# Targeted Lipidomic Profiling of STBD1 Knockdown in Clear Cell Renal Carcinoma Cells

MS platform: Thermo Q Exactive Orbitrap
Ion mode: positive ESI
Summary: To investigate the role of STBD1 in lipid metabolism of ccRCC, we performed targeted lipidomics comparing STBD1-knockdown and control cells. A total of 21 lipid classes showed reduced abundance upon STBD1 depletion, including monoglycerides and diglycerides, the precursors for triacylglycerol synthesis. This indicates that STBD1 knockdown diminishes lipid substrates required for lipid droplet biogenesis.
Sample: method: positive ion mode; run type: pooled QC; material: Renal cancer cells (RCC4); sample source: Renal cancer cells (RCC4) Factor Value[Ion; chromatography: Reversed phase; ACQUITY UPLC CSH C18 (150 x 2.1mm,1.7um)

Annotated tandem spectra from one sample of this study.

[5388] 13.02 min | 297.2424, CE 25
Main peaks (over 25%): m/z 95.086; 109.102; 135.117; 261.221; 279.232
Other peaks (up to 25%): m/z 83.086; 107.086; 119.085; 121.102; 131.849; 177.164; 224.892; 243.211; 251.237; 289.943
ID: Composition C18H33O3+; not identified further.
Assigned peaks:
  m/z 83.086 C6H11+
  m/z 95.086 C7H11+
  m/z 107.086 C8H11+
  m/z 109.102 C8H13+
  m/z 121.102 C9H13+
  m/z 135.117 C10H15+
  m/z 177.164 C13H21+
  m/z 243.211 C18H27+ (3 H2O lost)
  m/z 279.232 C18H31O2+ (H2O lost)

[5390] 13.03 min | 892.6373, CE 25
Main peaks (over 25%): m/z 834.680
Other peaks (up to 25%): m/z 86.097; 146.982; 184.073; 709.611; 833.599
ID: Unassigned.

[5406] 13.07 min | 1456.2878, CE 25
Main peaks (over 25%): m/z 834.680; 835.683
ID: No annotation.

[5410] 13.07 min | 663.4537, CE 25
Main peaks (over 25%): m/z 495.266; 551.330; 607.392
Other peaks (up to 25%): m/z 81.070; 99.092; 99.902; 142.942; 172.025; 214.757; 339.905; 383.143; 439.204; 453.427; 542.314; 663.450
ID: C42H63O4P, seen as [M+H]+. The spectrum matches Tris(2,4-di-tert-butylphenyl)phosphate, CC(C)(C)c1ccc(OP(=O)(Oc2ccc(C(C)(C)C)cc2C(C)(C)C)Oc2ccc(C(C)(C)C)cc2C(C)(C)C)c(C(C)(C)C)c1 (MSI level 2).
Assigned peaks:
  m/z 383.143 C22H24O4P+
  m/z 439.204 C26H32O4P+
  m/z 551.330 C34H48O4P+
  m/z 607.392 C38H56O4P+ (C4H8 lost)
  m/z 663.450 C42H64O4P+ precursor

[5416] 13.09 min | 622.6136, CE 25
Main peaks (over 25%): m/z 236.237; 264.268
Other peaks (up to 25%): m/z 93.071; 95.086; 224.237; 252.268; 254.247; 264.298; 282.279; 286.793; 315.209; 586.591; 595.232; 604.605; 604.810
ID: [M+H]+ of Cer 40:1;O2, C40H79NO3 (rule-based lipid annotation). Only the total of carbons and double bonds is known.
Assigned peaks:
  m/z 604.605 C40H78NO2+ (H2O lost)

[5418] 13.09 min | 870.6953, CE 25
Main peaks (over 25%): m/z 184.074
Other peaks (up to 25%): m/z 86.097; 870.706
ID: C50H97NO8P+; most likely C50H96NO8P as [M+H]+. No structure assigned. Likely class: Glycerophospholipids.
Assigned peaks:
  m/z 86.097 C5H12N+
  m/z 184.074 C5H15NO4P+
  m/z 870.706 C50H97NO8P+ precursor

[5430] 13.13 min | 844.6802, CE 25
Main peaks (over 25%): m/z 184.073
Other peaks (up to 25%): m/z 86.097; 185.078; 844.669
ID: PC 40:1, C48H94NO8P, [M+H]+; phosphatidylcholine by its class-specific fragments. Sum composition; the individual chains are not resolved.
Assigned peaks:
  m/z 86.097 C5H12N+
  m/z 184.073 C5H15NO4P+

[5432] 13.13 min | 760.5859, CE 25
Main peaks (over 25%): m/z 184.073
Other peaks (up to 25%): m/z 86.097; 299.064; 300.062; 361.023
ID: Level 3: PC 34:1 | C42H82NO8P | [M+H]+.
Assigned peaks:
  m/z 86.097 C5H12N+
  m/z 184.073 C5H15NO4P+

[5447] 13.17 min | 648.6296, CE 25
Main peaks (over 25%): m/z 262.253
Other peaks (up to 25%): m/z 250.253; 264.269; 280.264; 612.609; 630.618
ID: C42H82NO3+; most likely C42H81NO3 as [M+H]+. No structure assigned.
Assigned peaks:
  m/z 250.253 C17H32N+
  m/z 262.253 C18H32N+

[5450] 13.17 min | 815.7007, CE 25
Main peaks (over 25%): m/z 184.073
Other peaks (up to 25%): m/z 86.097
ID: [M+H]+ of SM 42:1;O2, C47H95N2O6P.
Assigned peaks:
  m/z 86.097 C5H12N+
  m/z 184.073 C5H15NO4P+

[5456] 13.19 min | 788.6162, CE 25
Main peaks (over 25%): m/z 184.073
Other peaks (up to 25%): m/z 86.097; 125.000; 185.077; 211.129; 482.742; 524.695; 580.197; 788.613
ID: Fragments are those of a phosphatidylcholine. Mass fits PC 36:1, C44H86NO8P, as [M+H]+.
Assigned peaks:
  m/z 86.097 C5H12N+
  m/z 184.073 C5H15NO4P+
  m/z 788.613 C44H87NO8P+ precursor

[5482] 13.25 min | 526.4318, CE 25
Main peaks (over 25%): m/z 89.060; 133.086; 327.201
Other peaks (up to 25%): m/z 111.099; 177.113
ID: C27H60NO8+; most likely C27H56O8 as [M+NH4]+. No structure assigned. Likely class: Organooxygen compounds.
Structure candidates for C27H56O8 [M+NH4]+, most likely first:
  CCCCCCCCCCCCCOCCOCCOCCOCCOCCOCCOCCO: 19%
  CCCCCCCCCCCC(C)OCCOCCOCCOCCOCCOCCOCCO (in silico): 10%
  other: 71%

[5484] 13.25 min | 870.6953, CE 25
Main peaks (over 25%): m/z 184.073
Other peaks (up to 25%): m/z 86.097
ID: Lipid: PC 42:2 (C50H96NO8P, [M+H]+).
Assigned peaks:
  m/z 86.097 C5H12N+
  m/z 184.073 C5H15NO4P+

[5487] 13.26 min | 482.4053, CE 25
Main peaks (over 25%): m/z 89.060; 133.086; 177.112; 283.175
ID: C25H56NO7+; most likely C25H52O7 as [M+NH4]+. No structure assigned. Likely class: Organooxygen compounds.
Structure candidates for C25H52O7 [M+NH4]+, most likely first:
  CCCCCCCCCCCCCOCCOCCOCCOCCOCCOCCO: 28%
  CCCCCCCCCCCC(C)OCCOCCOCCOCCOCCOCCO (in silico): 6%
  other: 66%

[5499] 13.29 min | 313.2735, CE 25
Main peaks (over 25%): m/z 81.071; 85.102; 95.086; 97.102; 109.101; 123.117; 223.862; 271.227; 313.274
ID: Composition C19H37O3+; not identified further. Likely class: Glycerolipids. May be an in-source fragment.
Assigned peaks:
  m/z 81.071 C6H9+
  m/z 85.102 C6H13+
  m/z 95.086 C7H11+
  m/z 97.102 C7H13+
  m/z 109.101 C8H13+
  m/z 123.117 C9H15+
  m/z 313.274 C19H37O3+ precursor

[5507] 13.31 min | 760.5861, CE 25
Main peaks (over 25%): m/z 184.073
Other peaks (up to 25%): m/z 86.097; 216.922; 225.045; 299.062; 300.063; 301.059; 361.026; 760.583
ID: [M+H]+ of PC 34:1, C42H82NO8P (rule-based lipid annotation).
Assigned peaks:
  m/z 184.073 C5H15NO4P+
  m/z 760.583 C42H83NO8P+ precursor

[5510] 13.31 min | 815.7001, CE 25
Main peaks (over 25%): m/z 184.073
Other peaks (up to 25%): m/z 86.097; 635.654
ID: Fragments are those of a sphingomyelin. Mass fits SM 42:1;O2, C47H95N2O6P, as [M+H]+.
Assigned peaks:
  m/z 184.073 C5H15NO4P+
  m/z 635.654 C46H83+

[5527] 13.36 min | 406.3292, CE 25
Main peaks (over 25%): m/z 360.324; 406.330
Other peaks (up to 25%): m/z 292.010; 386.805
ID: Composition C23H45NNaO3+; not identified further.
Assigned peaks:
  m/z 360.324 C22H43NNaO+ (CH2O2 lost)
  m/z 406.330 C23H45NNaO3+ precursor
Structure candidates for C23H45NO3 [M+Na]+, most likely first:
  Serinolamide A, CCCCCCCCCCCCCC=CCCC(=O)N(C)C(CO)COC: 13%
  11-(dodecanoylamino)undecanoic acid, CCCCCCCCCCCC(=O)NCCCCCCCCCCC(=O)O: 4%
  other: 83%

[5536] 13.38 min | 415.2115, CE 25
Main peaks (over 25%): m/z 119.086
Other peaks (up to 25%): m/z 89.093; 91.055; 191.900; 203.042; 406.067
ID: Composition C24H31O6+; not identified further.
Assigned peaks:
  m/z 119.086 C9H11+
Structure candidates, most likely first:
  Schizandrin, COc1cc2c(c(OC)c1OC)-c1c(cc(OC)c(OC)c1OC)CC(C)(O)C(C)C2 as [M+H-H2O]+: 30%
  CCc1ccc(C2OC3COC(c4ccc(CC)cc4)OC3C(C(O)CO)O2)cc1 as [M+H]+: 5%
  Dimethyldibenzylidene sorbitol, Cc1ccc(C2OC3COC(c4ccc(C)c(C)c4)OC3C(C(O)CO)O2)cc1C as [M+H]+: 4%
  other: 61%

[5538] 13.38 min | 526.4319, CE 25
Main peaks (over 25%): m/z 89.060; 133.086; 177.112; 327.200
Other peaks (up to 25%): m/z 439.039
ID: C27H60NO8+; most likely C27H56O8 as [M+NH4]+. No structure assigned.
Structure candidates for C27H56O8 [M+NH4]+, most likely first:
  CCCCCCCCCCCCCOCCOCCOCCOCCOCCOCCOCCO: 19%
  CCCCCCCCCCCC(C)OCCOCCOCCOCCOCCOCCOCCO (in silico): 10%
  other: 71%

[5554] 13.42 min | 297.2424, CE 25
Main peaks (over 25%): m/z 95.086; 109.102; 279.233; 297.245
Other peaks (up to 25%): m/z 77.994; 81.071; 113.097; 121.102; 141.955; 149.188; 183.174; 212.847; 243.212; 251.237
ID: Composition C18H33O3+; not identified further.
Assigned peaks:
  m/z 81.071 C6H9+
  m/z 95.086 C7H11+
  m/z 109.102 C8H13+
  m/z 113.097 C7H13O+
  m/z 121.102 C9H13+
  m/z 183.174 C12H23O+
  m/z 243.212 C18H27+ (3 H2O lost)
  m/z 279.233 C18H31O2+ (H2O lost)
  m/z 297.245 C18H33O3+ precursor

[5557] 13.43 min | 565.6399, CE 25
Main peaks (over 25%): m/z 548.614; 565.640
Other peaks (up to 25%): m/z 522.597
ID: C38H81N2+; most likely C38H80N2 as [M+H]+. No structure assigned.
Assigned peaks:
  m/z 548.614 C38H78N+ (NH3 lost)
  m/z 565.640 C38H81N2+ precursor
Structure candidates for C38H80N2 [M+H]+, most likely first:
  N',N'-dioctadecylethane-1,2-diamine, CCCCCCCCCCCCCCCCCCN(CCN)CCCCCCCCCCCCCCCCCC: 30%
  other: 70%
